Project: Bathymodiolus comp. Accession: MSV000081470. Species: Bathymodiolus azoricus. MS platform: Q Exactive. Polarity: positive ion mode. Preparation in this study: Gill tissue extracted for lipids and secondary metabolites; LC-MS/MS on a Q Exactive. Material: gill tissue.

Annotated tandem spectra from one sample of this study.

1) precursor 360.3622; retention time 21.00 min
ions = [(360.362,1.000,"C25H46N+ precursor"),(268.300,0.145,"C18H38N+"),(91.055,0.126,"C7H7+"),(69.070,0.066,"C5H9+"),(81.070,0.065,"C6H9+"),(300.254,0.056),(58.066,0.055,"C3H8N+"),(343.194,0.052),(298.301,0.050),(334.806,0.048),(98.984,0.046),(57.071,0.046,"C4H9+"),(329.193,0.042),(270.878,0.026),(95.086,0.024,"C7H11+"),(135.117,0.020,"C10H15+"),(266.983,0.020),(299.238,0.016)]
Cetalkonium, CCCCCCCCCCCCCCCC[N+](C)(C)Cc1ccccc1 or a close isomer (C25H46N, [M]+). Likely class: Benzene and substituted derivatives. Estimated probability 0.93.
Chance of each structure for C25H46N [M]+: Cetalkonium, CCCCCCCCCCCCCCCC[N+](C)(C)Cc1ccccc1: 0.43; not listed: 0.57

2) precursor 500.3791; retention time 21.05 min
ions = [(59.050,1.000,"C3H7O+"),(117.091,0.291,"C6H13O2+"),(338.800,0.213),(66.985,0.163),(276.950,0.139),(364.778,0.114),(57.034,0.103,"C3H5O+"),(336.802,0.102),(274.954,0.069),(362.781,0.059)]
PPG (8), CC(O)COC(C)COC(C)COC(C)COC(C)COC(C)COC(C)COC(C)CO or a close isomer (C24H50O9, [M+NH4]+). Likely class: Organooxygen compounds. Estimated probability 0.96.
Chance of each structure for C24H50O9 [M+NH4]+: PPG (8), CC(O)COC(C)COC(C)COC(C)COC(C)COC(C)COC(C)COC(C)CO: 0.40; CC(O)COC(C)COC(C)COC(C)COCC(C)OCC(C)OCC(C)OCC(C)O: 0.10; not listed: 0.50

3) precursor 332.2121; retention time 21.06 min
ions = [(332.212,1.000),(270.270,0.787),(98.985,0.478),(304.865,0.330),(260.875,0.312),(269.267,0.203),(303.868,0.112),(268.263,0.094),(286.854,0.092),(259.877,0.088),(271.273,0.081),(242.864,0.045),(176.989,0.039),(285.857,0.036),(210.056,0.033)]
Not annotated.

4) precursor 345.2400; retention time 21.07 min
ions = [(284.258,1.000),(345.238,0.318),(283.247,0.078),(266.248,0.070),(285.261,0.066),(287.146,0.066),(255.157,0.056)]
No confident match or formula.

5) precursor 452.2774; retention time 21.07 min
ions = [(311.258,1.000,"C19H35O3+"),(62.061,0.138,"C2H8NO+"),(312.261,0.105),(280.263,0.065,"C18H34NO+"),(155.010,0.053,"C3H8O5P+")]
Lipid: LPE 16:1 (C21H42NO7P, [M+H]+). Double-bond position and branching are not determined.
